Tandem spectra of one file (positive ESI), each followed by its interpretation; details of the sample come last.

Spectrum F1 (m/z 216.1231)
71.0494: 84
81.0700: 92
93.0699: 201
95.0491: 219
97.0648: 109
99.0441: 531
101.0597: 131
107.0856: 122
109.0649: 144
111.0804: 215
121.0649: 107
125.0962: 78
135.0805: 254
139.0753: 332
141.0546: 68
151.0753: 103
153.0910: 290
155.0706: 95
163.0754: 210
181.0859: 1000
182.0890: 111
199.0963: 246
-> Ion formula C10H18NO4+; adduct and structure open. Confidence 1.00. It comes off at 86 s.
Peak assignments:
- 199.0963 = C10H15O4+ (loss of NH3)
- 181.0859 = C10H13O3+ (loss of H2O + NH3)
- 163.0754 = C10H11O2+ (loss of 2 H2O + NH3)
- 155.0706 = C8H11O3+ (loss of C2H7NO)
- 153.0910 = C9H13O2+ (loss of CH5NO2)
- 151.0753 = C9H11O2+ (loss of CH7NO2)
- 141.0546 = C7H9O3+ (loss of C3H9NO)
- 139.0753 = C8H11O2+ (loss of C2H7NO2)
- 135.0805 = C9H11O+ (loss of CH7NO3)
- 121.0649 = C8H9O+ (loss of C2H9NO3)
- 111.0804 = C7H11O+ (loss of C3H7NO3)
- 109.0649 = C7H9O+ (loss of C3H9NO3)
- 107.0856 = C8H11+ (loss of C2H7NO4)
- 101.0597 = C5H9O2+ (loss of C5H9NO2)
- 99.0441 = C5H7O2+ (loss of C5H11NO2)
- 97.0648 = C6H9O+ (loss of C4H9NO3)
- 95.0491 = C6H7O+ (loss of C4H11NO3)
- 93.0699 = C7H9+ (loss of C3H9NO4)
- 81.0700 = C6H9+ (loss of C4H9NO4)
- 71.0494 = C4H7O+ (loss of C6H11NO3)

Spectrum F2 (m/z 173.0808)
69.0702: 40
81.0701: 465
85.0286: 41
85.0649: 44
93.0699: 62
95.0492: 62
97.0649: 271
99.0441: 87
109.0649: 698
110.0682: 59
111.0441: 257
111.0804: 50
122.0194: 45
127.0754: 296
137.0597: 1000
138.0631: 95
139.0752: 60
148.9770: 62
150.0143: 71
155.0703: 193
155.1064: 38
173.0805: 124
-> Ion formula C8H13O4+; adduct and structure open. Confidence 1.00. It comes off at 80 s.
Peak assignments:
- 173.0805 = C8H13O4+ precursor
- 155.0703 = C8H11O3+ (loss of H2O)
- 137.0597 = C8H9O2+ (loss of 2 H2O)
- 127.0754 = C7H11O2+ (loss of CH2O2)
- 111.0804 = C7H11O+ (loss of CH2O3)
- 111.0441 = C6H7O2+ (loss of C2H6O2)
- 109.0649 = C7H9O+ (loss of CH2O2 + H2O)
- 99.0441 = C5H7O2+ (loss of C3H6O2)
- 97.0649 = C6H9O+ (loss of C2H4O3)
- 95.0492 = C6H7O+ (loss of C2H6O3)
- 93.0699 = C7H9+ (loss of CH4O4)
- 85.0649 = C5H9O+ (loss of C3H4O3)
- 85.0286 = C4H5O2+ (loss of C4H8O2)
- 81.0701 = C6H9+ (loss of C2H4O4)

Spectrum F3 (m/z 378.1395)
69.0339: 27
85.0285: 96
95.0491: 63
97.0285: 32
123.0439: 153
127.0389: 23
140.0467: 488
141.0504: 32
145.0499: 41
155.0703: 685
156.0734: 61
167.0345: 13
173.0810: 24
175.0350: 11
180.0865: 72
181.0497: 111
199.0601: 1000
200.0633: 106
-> [M+NH4]+ of C15H20O10: Glucosyringic acid, COc1cc(C(=O)O)cc(OC)c1OC1OC(CO)C(O)C(O)C1O, or an isomer much like it. Likely class: Tannins. Confidence 0.94. It comes off at 63 s.
Peak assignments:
- 199.0601 = C9H11O5+ (loss of C6H13NO5)
- 181.0497 = C9H9O4+ (loss of C6H15NO6)
- 180.0865 = C6H14NO5+ (loss of C9H10O5)
- 155.0703 = C8H11O3+
- 145.0499 = C6H9O4+
- 140.0467 = C7H8O3+•
- 123.0439 = C7H7O2+
- 95.0491 = C6H7O+
- 85.0285 = C4H5O2+
Ranked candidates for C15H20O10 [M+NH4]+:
- Glucosyringic acid, COc1cc(C(=O)O)cc(OC)c1OC1OC(CO)C(O)C(O)C1O, p=0.40
- Benzoic acid + 1O, 2MeO, O-Hex, COc1cc(C(=O)OC2OC(CO)C(O)C(O)C2O)cc(OC)c1O, p=0.12
- none of these, p=0.48

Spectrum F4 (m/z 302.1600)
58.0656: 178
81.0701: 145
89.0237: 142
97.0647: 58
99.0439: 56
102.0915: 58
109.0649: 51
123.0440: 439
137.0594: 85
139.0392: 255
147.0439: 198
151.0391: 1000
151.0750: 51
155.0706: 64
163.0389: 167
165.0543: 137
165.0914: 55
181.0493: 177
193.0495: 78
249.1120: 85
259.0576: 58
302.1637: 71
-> C14H24NO6+; most likely C14H20O6 as [M+NH4]+. No structure assigned. Confidence 0.97. It comes off at 78 s.
Peak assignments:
- 249.1120 = C14H17O4+ (loss of 2 H2O + NH3)
- 165.0914 = C10H13O2+ (loss of C4H11NO4)
- 165.0543 = C9H9O3+ (loss of C5H15NO3)
- 163.0389 = C9H7O3+ (loss of C5H17NO3)
- 155.0706 = C8H11O3+ (loss of C6H13NO3)
- 151.0750 = C9H11O2+ (loss of C5H13NO4)
- 151.0391 = C8H7O3+ (loss of C6H17NO3)
- 147.0439 = C9H7O2+ (loss of C5H17NO4)
- 139.0392 = C7H7O3+ (loss of C7H17NO3)
- 137.0594 = C8H9O2+ (loss of C6H15NO4)
- 123.0440 = C7H7O2+ (loss of C7H17NO4)
- 109.0649 = C7H9O+ (loss of C7H15NO5)
- 99.0439 = C5H7O2+
- 97.0647 = C6H9O+
- 89.0237 = C3H5O3+
- 81.0701 = C6H9+

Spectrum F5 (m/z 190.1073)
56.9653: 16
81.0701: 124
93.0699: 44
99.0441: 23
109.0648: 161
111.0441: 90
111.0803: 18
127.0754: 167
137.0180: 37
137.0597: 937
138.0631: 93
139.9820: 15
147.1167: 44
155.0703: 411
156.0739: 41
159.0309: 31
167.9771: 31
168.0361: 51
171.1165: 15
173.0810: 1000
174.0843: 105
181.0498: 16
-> Ion formula C8H16NO4+; adduct and structure open. Confidence 1.00. It comes off at 81 s.
Peak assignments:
- 173.0810 = C8H13O4+ (loss of NH3)
- 155.0703 = C8H11O3+ (loss of H2O + NH3)
- 137.0597 = C8H9O2+ (loss of 2 H2O + NH3)
- 127.0754 = C7H11O2+ (loss of CH5NO2)
- 111.0441 = C6H7O2+ (loss of C2H9NO2)
- 109.0648 = C7H9O+ (loss of CH7NO3)
- 93.0699 = C7H9+ (loss of CH7NO4)
- 81.0701 = C6H9+ (loss of C2H7NO4)

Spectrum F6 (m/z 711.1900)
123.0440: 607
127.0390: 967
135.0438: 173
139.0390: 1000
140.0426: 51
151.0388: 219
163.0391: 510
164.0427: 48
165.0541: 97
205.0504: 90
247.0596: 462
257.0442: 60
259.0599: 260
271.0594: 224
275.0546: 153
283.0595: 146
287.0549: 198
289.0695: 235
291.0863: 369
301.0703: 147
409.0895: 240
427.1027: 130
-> C35H35O16+; most likely C35H34O16 as [M+H]+. No structure assigned. Likely class: Flavonoids. Confidence 0.97. It comes off at 87 s.
Peak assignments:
- 427.1027 = C22H19O9+
- 301.0703 = C16H13O6+
- 291.0863 = C15H15O6+
- 289.0695 = C15H13O6+
- 287.0549 = C15H11O6+
- 283.0595 = C16H11O5+
- 275.0546 = C14H11O6+
- 271.0594 = C15H11O5+
- 259.0599 = C14H11O5+
- 257.0442 = C14H9O5+
- 247.0596 = C13H11O5+
- 205.0504 = C11H9O4+
- 165.0541 = C9H9O3+
- 163.0391 = C9H7O3+
- 151.0388 = C8H7O3+
- 139.0390 = C7H7O3+
- 135.0438 = C8H7O2+
- 127.0390 = C6H7O3+
- 123.0440 = C7H7O2+
Ranked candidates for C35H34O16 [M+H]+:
- Oc1cc(O)c2c(c1)OC(c1ccc(O)c(O)c1)C(OC1OCC(O)C(O)C1O)C2c1c(O)cc(O)c2c1OC(c1ccc(O)c(O)c1)C(O)C2 (in silico), p=0.16
- Oc1cc(O)c2c(c1)OC(c1ccc(O)c(O)c1)C(O)C2c1c(OC2OCC(O)C(O)C2O)cc(O)c2c1OC(c1ccc(O)c(O)c1)C(O)C2, p=0.06
- none of these, p=0.78

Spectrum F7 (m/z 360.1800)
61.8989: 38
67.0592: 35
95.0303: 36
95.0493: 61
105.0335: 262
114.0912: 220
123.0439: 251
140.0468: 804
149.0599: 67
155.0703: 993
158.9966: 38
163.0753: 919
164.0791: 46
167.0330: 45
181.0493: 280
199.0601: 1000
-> Tentative composition C20H26NO5+. Confidence 0.81. It comes off at 68 s.
Peak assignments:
- 199.0601 = C9H11O5+ (loss of C11H15N)
- 181.0493 = C9H9O4+ (loss of C11H17NO)
- 167.0330 = C8H7O4+ (loss of C12H19NO)
- 163.0753 = C10H11O2+ (loss of C10H15NO3)
- 155.0703 = C8H11O3+
- 149.0599 = C9H9O2+
- 140.0468 = C7H8O3+•
- 123.0439 = C7H7O2+
- 105.0335 = C7H5O+
- 95.0493 = C6H7O+

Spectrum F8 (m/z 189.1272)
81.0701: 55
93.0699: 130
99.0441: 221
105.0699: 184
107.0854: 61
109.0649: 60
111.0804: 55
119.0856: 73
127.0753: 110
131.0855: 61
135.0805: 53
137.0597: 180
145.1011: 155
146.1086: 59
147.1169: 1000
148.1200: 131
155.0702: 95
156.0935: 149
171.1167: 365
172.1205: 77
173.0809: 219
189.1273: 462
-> Tentative composition C13H17O+. Confidence 0.78. It comes off at 76 s.
Peak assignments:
- 189.1273 = C13H17O+ precursor
- 171.1167 = C13H15+ (loss of H2O)
- 156.0935 = C12H12+•
- 147.1169 = C11H15+ (loss of C2H2O)
- 145.1011 = C11H13+ (loss of C2H4O)
- 135.0805 = C9H11O+ (loss of C4H6)
- 131.0855 = C10H11+ (loss of C3H6O)
- 119.0856 = C9H11+ (loss of C4H6O)
- 111.0804 = C7H11O+ (loss of C6H6)
- 109.0649 = C7H9O+ (loss of C6H8)
- 107.0854 = C8H11+ (loss of C5H6O)
- 105.0699 = C8H9+ (loss of C5H8O)
- 93.0699 = C7H9+ (loss of C6H8O)
- 81.0701 = C6H9+ (loss of C7H8O)

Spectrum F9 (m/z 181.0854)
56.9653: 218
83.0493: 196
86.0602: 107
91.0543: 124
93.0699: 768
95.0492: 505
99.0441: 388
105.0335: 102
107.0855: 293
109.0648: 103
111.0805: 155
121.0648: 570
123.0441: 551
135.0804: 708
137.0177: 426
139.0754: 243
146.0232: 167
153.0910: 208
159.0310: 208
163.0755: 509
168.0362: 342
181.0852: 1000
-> Ion formula C10H13O3+; adduct and structure open. Confidence 1.00. It comes off at 83 s.
Peak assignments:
- 181.0852 = C10H13O3+ precursor
- 163.0755 = C10H11O2+ (loss of H2O)
- 153.0910 = C9H13O2+ (loss of CO)
- 139.0754 = C8H11O2+ (loss of C2H2O)
- 135.0804 = C9H11O+ (loss of CH2O2)
- 123.0441 = C7H7O2+ (loss of C3H6O)
- 121.0648 = C8H9O+ (loss of C2H4O2)
- 111.0805 = C7H11O+ (loss of C3H2O2)
- 109.0648 = C7H9O+ (loss of C3H4O2)
- 107.0855 = C8H11+ (loss of C2H2O3)
- 105.0335 = C7H5O+ (loss of C3H8O2)
- 99.0441 = C5H7O2+ (loss of C5H6O)
- 95.0492 = C6H7O+ (loss of C4H6O2)
- 93.0699 = C7H9+ (loss of C3H4O3)
- 91.0543 = C7H7+ (loss of C3H6O3)
- 83.0493 = C5H7O+ (loss of C5H6O2)

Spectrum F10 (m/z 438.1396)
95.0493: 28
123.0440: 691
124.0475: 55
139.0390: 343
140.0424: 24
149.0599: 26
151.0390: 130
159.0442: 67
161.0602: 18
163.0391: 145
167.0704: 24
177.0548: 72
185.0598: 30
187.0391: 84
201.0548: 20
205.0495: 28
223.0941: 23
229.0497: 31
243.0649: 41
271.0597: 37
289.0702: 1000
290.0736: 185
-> C20H24NO10+; most likely C20H20O10 as [M+NH4]+. No structure assigned. Likely class: Flavonoids. Confidence 0.99. It comes off at 89 s.
Peak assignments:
- 289.0702 = C15H13O6+ (loss of C5H11NO4)
- 243.0649 = C14H11O4+ (loss of C6H13NO6)
- 187.0391 = C11H7O3+
- 177.0548 = C10H9O3+
- 163.0391 = C9H7O3+
- 159.0442 = C10H7O2+
- 151.0390 = C8H7O3+
- 139.0390 = C7H7O3+
- 123.0440 = C7H7O2+

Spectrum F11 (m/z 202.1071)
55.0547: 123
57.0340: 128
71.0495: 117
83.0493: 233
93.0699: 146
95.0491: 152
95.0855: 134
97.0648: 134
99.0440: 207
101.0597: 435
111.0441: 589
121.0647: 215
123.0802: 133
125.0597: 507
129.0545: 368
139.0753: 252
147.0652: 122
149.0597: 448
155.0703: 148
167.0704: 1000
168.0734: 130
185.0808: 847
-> Ion formula C9H16NO4+; adduct and structure open. Confidence 0.99. It comes off at 68 s.
Peak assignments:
- 185.0808 = C9H13O4+ (loss of NH3)
- 167.0704 = C9H11O3+ (loss of H2O + NH3)
- 155.0703 = C8H11O3+ (loss of CH5NO)
- 149.0597 = C9H9O2+ (loss of 2 H2O + NH3)
- 147.0652 = C6H11O4+ (loss of C3H5N)
- 139.0753 = C8H11O2+ (loss of CH5NO2)
- 129.0545 = C6H9O3+ (loss of C3H7NO)
- 125.0597 = C7H9O2+ (loss of C2H7NO2)
- 121.0647 = C8H9O+ (loss of CH7NO3)
- 111.0441 = C6H7O2+ (loss of C3H9NO2)
- 101.0597 = C5H9O2+ (loss of C4H7NO2)
- 99.0440 = C5H7O2+ (loss of C4H9NO2)
- 97.0648 = C6H9O+ (loss of C3H7NO3)
- 95.0855 = C7H11+ (loss of C2H5NO4)
- 95.0491 = C6H7O+ (loss of C3H9NO3)
- 93.0699 = C7H9+ (loss of C2H7NO4)
- 83.0493 = C5H7O+ (loss of C4H9NO3)
- 71.0495 = C4H7O+ (loss of C5H9NO3)
- 57.0340 = C3H5O+ (loss of C6H11NO3)
- 55.0547 = C4H7+ (loss of C5H9NO4)

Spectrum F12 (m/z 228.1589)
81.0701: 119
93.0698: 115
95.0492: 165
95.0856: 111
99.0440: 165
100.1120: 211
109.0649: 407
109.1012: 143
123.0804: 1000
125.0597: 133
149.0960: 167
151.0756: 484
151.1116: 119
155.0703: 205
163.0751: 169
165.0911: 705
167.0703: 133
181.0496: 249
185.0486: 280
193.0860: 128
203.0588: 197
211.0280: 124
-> Ion formula C12H22NO3+; adduct and structure open. Confidence 1.00. It comes off at 82 s.
Peak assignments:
- 165.0911 = C10H13O2+ (loss of C2H9NO)
- 155.0703 = C8H11O3+ (loss of C4H11N)
- 151.1116 = C10H15O+ (loss of C2H7NO2)
- 151.0756 = C9H11O2+ (loss of C3H11NO)
- 149.0960 = C10H13O+ (loss of C2H9NO2)
- 125.0597 = C7H9O2+ (loss of C5H13NO)
- 109.1012 = C8H13+ (loss of C4H9NO3)
- 109.0649 = C7H9O+ (loss of C5H13NO2)
- 99.0440 = C5H7O2+ (loss of C7H15NO)
- 95.0856 = C7H11+ (loss of C5H11NO3)
- 95.0492 = C6H7O+ (loss of C6H15NO2)
- 93.0698 = C7H9+ (loss of C5H13NO3)
- 81.0701 = C6H9+ (loss of C6H13NO3)

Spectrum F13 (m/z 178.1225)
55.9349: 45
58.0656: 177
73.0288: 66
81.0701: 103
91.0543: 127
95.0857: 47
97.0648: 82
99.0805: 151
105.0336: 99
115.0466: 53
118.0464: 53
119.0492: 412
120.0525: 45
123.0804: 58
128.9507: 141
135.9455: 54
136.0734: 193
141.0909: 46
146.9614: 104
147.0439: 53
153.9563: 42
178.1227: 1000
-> Ion formula C11H16NO+; adduct and structure open. Confidence 1.00. It comes off at 65 s.
Peak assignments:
- 178.1227 = C11H16NO+ precursor
- 119.0492 = C8H7O+ (loss of C3H9N)
- 105.0336 = C7H5O+ (loss of C4H11N)
- 99.0805 = C6H11O+ (loss of C5H5N)
- 97.0648 = C6H9O+ (loss of C5H7N)
- 95.0857 = C7H11+ (loss of C4H5NO)
- 91.0543 = C7H7+ (loss of C4H9NO)
- 81.0701 = C6H9+ (loss of C5H7NO)
- 58.0656 = C3H8N+ (loss of C8H8O)
Ranked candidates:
- Deterenol, CC(C)NCC(O)c1ccc(O)cc1 as [M+H-H2O]+, p=0.16
- trimethyl(phenacyl)azanium, C[N+](C)(C)CC(=O)c1ccccc1 as [M]+, p=0.09
- none of these, p=0.75

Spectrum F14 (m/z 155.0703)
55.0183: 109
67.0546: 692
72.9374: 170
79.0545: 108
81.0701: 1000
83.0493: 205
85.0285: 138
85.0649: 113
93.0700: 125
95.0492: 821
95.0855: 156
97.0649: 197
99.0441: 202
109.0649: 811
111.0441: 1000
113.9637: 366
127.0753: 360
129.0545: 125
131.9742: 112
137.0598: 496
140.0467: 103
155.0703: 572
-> Ion formula C8H11O3+; adduct and structure open. Confidence 1.00. It comes off at 80 s.
Peak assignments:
- 155.0703 = C8H11O3+ precursor
- 140.0467 = C7H8O3+•
- 137.0598 = C8H9O2+ (loss of H2O)
- 129.0545 = C6H9O3+ (loss of C2H2)
- 127.0753 = C7H11O2+ (loss of CO)
- 111.0441 = C6H7O2+ (loss of C2H4O)
- 109.0649 = C7H9O+ (loss of CH2O2)
- 99.0441 = C5H7O2+ (loss of C3H4O)
- 97.0649 = C6H9O+ (loss of C2H2O2)
- 95.0492 = C6H7O+ (loss of C2H4O2)
- 93.0700 = C7H9+ (loss of CH2O3)
- 85.0649 = C5H9O+ (loss of C3H2O2)
- 85.0285 = C4H5O2+ (loss of C4H6O)
- 83.0493 = C5H7O+ (loss of C3H4O2)
- 81.0701 = C6H9+ (loss of C2H2O3)
- 79.0545 = C6H7+ (loss of C2H4O3)
- 67.0546 = C5H7+ (loss of C3H4O3)
- 55.0183 = C3H3O+ (loss of C5H8O2)

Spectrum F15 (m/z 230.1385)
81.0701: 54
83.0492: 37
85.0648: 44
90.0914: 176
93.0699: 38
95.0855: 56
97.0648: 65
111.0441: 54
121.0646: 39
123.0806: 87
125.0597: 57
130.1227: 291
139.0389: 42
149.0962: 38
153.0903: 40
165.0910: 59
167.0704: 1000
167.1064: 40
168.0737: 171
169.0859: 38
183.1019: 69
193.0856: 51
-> Ion formula C11H20NO4+; adduct and structure open. Confidence 1.00. It comes off at 57 s.
Peak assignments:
- 183.1019 = C10H15O3+ (loss of CH5NO)
- 167.1064 = C10H15O2+ (loss of CH5NO2)
- 167.0704 = C9H11O3+ (loss of C2H9NO)
- 165.0910 = C10H13O2+ (loss of CH7NO2)
- 153.0903 = C9H13O2+ (loss of C2H7NO2)
- 125.0597 = C7H9O2+ (loss of C4H11NO2)
- 111.0441 = C6H7O2+ (loss of C5H13NO2)
- 97.0648 = C6H9O+ (loss of C5H11NO3)
- 95.0855 = C7H11+ (loss of C4H9NO4)
- 85.0648 = C5H9O+ (loss of C6H11NO3)
- 81.0701 = C6H9+ (loss of C5H11NO4)

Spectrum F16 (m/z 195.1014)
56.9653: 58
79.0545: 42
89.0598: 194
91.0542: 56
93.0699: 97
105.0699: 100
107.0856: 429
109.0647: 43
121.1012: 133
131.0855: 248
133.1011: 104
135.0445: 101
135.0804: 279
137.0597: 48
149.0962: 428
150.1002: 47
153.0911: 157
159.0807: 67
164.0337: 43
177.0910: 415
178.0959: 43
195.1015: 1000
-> Ion formula C11H15O3+; adduct and structure open. Confidence 1.00. It comes off at 85 s.
Peak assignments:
- 195.1015 = C11H15O3+ precursor
- 177.0910 = C11H13O2+ (loss of H2O)
- 159.0807 = C11H11O+ (loss of 2 H2O)
- 153.0911 = C9H13O2+ (loss of C2H2O)
- 149.0962 = C10H13O+ (loss of CH2O2)
- 137.0597 = C8H9O2+ (loss of C3H6O)
- 135.0804 = C9H11O+ (loss of C2H4O2)
- 135.0445 = C8H7O2+ (loss of C3H8O)
- 133.1011 = C10H13+ (loss of CH2O3)
- 131.0855 = C10H11+ (loss of CH2O2 + H2O)
- 121.1012 = C9H13+ (loss of C2H2O3)
- 109.0647 = C7H9O+ (loss of C4H6O2)
- 107.0856 = C8H11+ (loss of C3H4O3)
- 105.0699 = C8H9+ (loss of C3H6O3)
- 93.0699 = C7H9+ (loss of C4H6O3)
- 91.0542 = C7H7+ (loss of C4H8O3)
- 79.0545 = C6H7+ (loss of C5H8O3)

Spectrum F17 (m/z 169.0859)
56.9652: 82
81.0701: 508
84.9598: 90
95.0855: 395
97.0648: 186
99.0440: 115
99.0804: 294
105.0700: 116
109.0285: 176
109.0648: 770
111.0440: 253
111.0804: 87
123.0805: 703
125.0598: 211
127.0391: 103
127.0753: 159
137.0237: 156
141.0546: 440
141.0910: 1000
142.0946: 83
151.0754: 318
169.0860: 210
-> Ion formula C9H13O3+; adduct and structure open. Confidence 1.00. It comes off at 56 s.
Peak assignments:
- 169.0860 = C9H13O3+ precursor
- 151.0754 = C9H11O2+ (loss of H2O)
- 141.0910 = C8H13O2+ (loss of CO)
- 141.0546 = C7H9O3+ (loss of C2H4)
- 127.0753 = C7H11O2+ (loss of C2H2O)
- 127.0391 = C6H7O3+ (loss of C3H6)
- 125.0598 = C7H9O2+ (loss of C2H4O)
- 111.0804 = C7H11O+ (loss of C2H2O2)
- 111.0440 = C6H7O2+ (loss of C3H6O)
- 109.0648 = C7H9O+ (loss of C2H4O2)
- 109.0285 = C6H5O2+ (loss of C3H8O)
- 105.0700 = C8H9+ (loss of CH2O2 + H2O)
- 99.0804 = C6H11O+ (loss of C3H2O2)
- 99.0440 = C5H7O2+ (loss of C4H6O)
- 97.0648 = C6H9O+ (loss of C3H4O2)
- 95.0855 = C7H11+ (loss of C2H2O3)
- 81.0701 = C6H9+ (loss of C3H4O3)

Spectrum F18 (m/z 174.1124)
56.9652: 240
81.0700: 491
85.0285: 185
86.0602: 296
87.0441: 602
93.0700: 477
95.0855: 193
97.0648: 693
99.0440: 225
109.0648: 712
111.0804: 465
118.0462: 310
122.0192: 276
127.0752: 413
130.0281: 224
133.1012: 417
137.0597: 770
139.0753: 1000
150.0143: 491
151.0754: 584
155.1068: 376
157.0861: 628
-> Ion formula C8H16NO3+; adduct and structure open. Confidence 1.00. It comes off at 67 s.
Peak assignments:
- 157.0861 = C8H13O3+ (loss of NH3)
- 139.0753 = C8H11O2+ (loss of H2O + NH3)
- 127.0752 = C7H11O2+ (loss of CH5NO)
- 111.0804 = C7H11O+ (loss of CH5NO2)
- 109.0648 = C7H9O+ (loss of CH7NO2)
- 99.0440 = C5H7O2+ (loss of C3H9NO)
- 97.0648 = C6H9O+ (loss of C2H7NO2)
- 95.0855 = C7H11+ (loss of CH5NO3)
- 93.0700 = C7H9+ (loss of CH7NO3)
- 87.0441 = C4H7O2+ (loss of C4H9NO)
- 85.0285 = C4H5O2+ (loss of C4H11NO)
- 81.0700 = C6H9+ (loss of C2H7NO3)

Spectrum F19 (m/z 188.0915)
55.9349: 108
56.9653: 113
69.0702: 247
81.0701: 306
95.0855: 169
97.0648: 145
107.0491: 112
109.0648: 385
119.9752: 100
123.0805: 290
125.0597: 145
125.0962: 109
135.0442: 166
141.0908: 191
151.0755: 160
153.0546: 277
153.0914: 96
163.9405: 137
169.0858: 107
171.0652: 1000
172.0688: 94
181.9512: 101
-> C8H14NO4+; most likely C8H10O4 as [M+NH4]+. No structure assigned. Confidence 0.95. It comes off at 65 s.
Peak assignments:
- 171.0652 = C8H11O4+ (loss of NH3)
- 153.0546 = C8H9O3+ (loss of H2O + NH3)
- 135.0442 = C8H7O2+ (loss of 2 H2O + NH3)
- 125.0597 = C7H9O2+ (loss of CH5NO2)
- 109.0648 = C7H9O+ (loss of CH5NO3)
- 107.0491 = C7H7O+ (loss of CH7NO3)
- 97.0648 = C6H9O+ (loss of C2H5NO3)
- 95.0855 = C7H11+ (loss of CH3NO4)
- 81.0701 = C6H9+ (loss of C2H5NO4)
- 69.0702 = C5H9+ (loss of C3H5NO4)

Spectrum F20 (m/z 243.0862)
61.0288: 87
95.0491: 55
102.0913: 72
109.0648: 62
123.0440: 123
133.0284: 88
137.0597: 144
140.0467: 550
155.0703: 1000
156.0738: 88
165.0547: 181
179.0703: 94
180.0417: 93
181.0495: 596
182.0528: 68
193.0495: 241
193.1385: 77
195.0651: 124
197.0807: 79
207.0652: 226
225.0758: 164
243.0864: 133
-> C11H15O6+; most likely C11H14O6 as [M+H]+. No structure assigned. Likely class: Organooxygen compounds. Confidence 0.99. It comes off at 80 s.
Peak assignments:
- 243.0864 = C11H15O6+ precursor
- 225.0758 = C11H13O5+ (loss of H2O)
- 207.0652 = C11H11O4+ (loss of 2 H2O)
- 197.0807 = C10H13O4+ (loss of CH2O2)
- 195.0651 = C10H11O4+ (loss of CH4O2)
- 193.0495 = C10H9O4+ (loss of CH6O2)
- 181.0495 = C9H9O4+ (loss of C2H6O2)
- 179.0703 = C10H11O3+ (loss of CH2O2 + H2O)
- 165.0547 = C9H9O3+ (loss of C2H6O3)
- 155.0703 = C8H11O3+ (loss of C3H4O3)
- 140.0467 = C7H8O3+•
- 137.0597 = C8H9O2+ (loss of C3H6O4)
- 133.0284 = C8H5O2+ (loss of C3H10O4)
- 123.0440 = C7H7O2+ (loss of C4H8O4)
- 109.0648 = C7H9O+ (loss of C4H6O5)
- 95.0491 = C6H7O+ (loss of C5H8O5)
- 61.0288 = C2H5O2+ (loss of C9H10O4)
Ranked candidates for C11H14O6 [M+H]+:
- 2,3-dihydroxy-1-(4-hydroxy-3,5-dimethoxyphenyl)propan-1-one, COc1cc(C(=O)C(O)CO)cc(OC)c1O, p=0.48
- methyl 2-hydroxy-2-(4-hydroxy-3,5-dimethoxyphenyl)acetate, COC(=O)C(O)c1cc(OC)c(O)c(OC)c1, p=0.04
- none of these, p=0.48

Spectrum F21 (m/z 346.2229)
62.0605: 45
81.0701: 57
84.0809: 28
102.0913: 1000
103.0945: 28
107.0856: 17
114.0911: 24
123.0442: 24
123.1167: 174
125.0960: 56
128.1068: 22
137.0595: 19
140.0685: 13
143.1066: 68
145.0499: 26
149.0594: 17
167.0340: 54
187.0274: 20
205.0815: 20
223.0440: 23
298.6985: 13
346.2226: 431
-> C17H32NO6+; most likely C17H31NO6 as [M+H]+. No structure assigned. Confidence 0.97. It comes off at 64 s.
Peak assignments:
- 346.2226 = C17H32NO6+ precursor
- 167.0340 = C8H7O4+ (loss of C9H25NO2)
- 143.1066 = C8H15O2+
- 123.1167 = C9H15+
- 102.0913 = C5H12NO+
- 81.0701 = C6H9+
- 62.0605 = C2H8NO+
Ranked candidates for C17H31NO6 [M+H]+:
- CC1(C)CC(OC(=O)CCC(=O)OCCO)CC(C)(C)N1CCO (in silico), p=0.16
- CC1(C)CC(OCCOC(=O)CCC(=O)O)CC(C)(C)N1CCO (in silico), p=0.05
- none of these, p=0.79

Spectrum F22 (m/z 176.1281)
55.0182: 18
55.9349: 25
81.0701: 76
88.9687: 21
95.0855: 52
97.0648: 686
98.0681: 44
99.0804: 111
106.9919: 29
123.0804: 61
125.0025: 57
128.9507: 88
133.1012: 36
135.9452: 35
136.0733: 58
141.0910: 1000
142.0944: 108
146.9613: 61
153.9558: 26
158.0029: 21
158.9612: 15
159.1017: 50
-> C8H18NO3+; most likely C8H14O3 as [M+NH4]+. No structure assigned. Confidence 0.97. It comes off at 70 s.
Peak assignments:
- 159.1017 = C8H15O3+ (loss of NH3)
- 141.0910 = C8H13O2+ (loss of H2O + NH3)
- 99.0804 = C6H11O+ (loss of C2H7NO2)
- 97.0648 = C6H9O+ (loss of C2H9NO2)
- 95.0855 = C7H11+ (loss of CH7NO3)
- 81.0701 = C6H9+ (loss of C2H9NO3)
Ranked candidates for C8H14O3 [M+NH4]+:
- 5-ethyl-5-[(1R)-1-hydroxyethyl]oxolan-2-one, CCC1(C(C)O)CCC(=O)O1, p=0.05
- 4-ethyl-5-oxohexanoic acid, CCC(CCC(=O)O)C(C)=O, p=0.05
- 6-(1-hydroxyethyl)-5-methyloxan-2-one, CC(O)C1OC(=O)CCC1C, p=0.04
- none of these, p=0.86

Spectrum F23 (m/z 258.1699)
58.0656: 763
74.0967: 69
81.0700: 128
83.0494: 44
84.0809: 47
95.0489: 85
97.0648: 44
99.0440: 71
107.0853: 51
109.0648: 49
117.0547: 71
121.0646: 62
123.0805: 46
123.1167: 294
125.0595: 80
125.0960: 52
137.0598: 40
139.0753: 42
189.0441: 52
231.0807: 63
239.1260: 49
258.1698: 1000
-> Ion formula C13H24NO4+; adduct and structure open. Confidence 0.99. It comes off at 58 s.
Peak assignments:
- 258.1698 = C13H24NO4+ precursor
- 139.0753 = C8H11O2+ (loss of C5H13NO2)
- 137.0598 = C8H9O2+ (loss of C5H15NO2)
- 125.0595 = C7H9O2+ (loss of C6H15NO2)
- 123.1167 = C9H15+ (loss of C4H9NO4)
- 121.0646 = C8H9O+ (loss of C5H15NO3)
- 117.0547 = C5H9O3+ (loss of C8H15NO)
- 109.0648 = C7H9O+ (loss of C6H15NO3)
- 107.0853 = C8H11+ (loss of C5H13NO4)
- 99.0440 = C5H7O2+ (loss of C8H17NO2)
- 97.0648 = C6H9O+ (loss of C7H15NO3)
- 95.0489 = C6H7O+ (loss of C7H17NO3)
- 84.0809 = C5H10N+ (loss of C8H14O4)
- 83.0494 = C5H7O+ (loss of C8H17NO3)
- 81.0700 = C6H9+ (loss of C7H15NO4)
- 74.0967 = C4H12N+ (loss of C9H12O4)
- 58.0656 = C3H8N+

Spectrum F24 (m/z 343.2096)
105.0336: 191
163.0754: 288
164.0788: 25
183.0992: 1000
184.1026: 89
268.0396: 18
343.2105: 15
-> Ion formula C16H32NaO6+; adduct and structure open. Confidence 0.97. It comes off at 60 s.
Peak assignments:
- 343.2105 = C16H32NaO6+ precursor
- 183.0992 = C8H16NaO3+ (loss of C8H16O3)
- 163.0754 = C10H11O2+ (loss of C6H21NaO4)
- 105.0336 = C7H5O+

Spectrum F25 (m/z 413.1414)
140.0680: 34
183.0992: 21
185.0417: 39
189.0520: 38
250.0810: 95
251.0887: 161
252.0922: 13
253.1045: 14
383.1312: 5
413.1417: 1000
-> C17H26NaO10+; most likely C17H26O10 as [M+Na]+. No structure assigned. Confidence 0.98. It comes off at 61 s.
Peak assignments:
- 413.1417 = C17H26NaO10+ precursor
- 253.1045 = C11H18NaO5+ (loss of C6H8O5)
- 251.0887 = C11H16NaO5+ (loss of C6H10O5)
- 250.0810 = C11H15NaO5+•
- 189.0520 = C9H10NaO3+
- 185.0417 = C6H10NaO5+
- 183.0992 = C8H16NaO3+
Ranked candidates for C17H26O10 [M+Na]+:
- COc1cc(CC(O)CO)cc(OC)c1OC1OC(CO)C(O)C(O)C1O, p=0.48
- none of these, p=0.52

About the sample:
Species: Homo sapiens
MS platform: Q Exactive
Sample metadata: time: day 0; extract: ethanol-water (9:1); method: C18 reverse phase, positive ESI, Q Exactive; material: arm skin swab
Keywords: SEED, untargeted metabolomics, fecal
Accession: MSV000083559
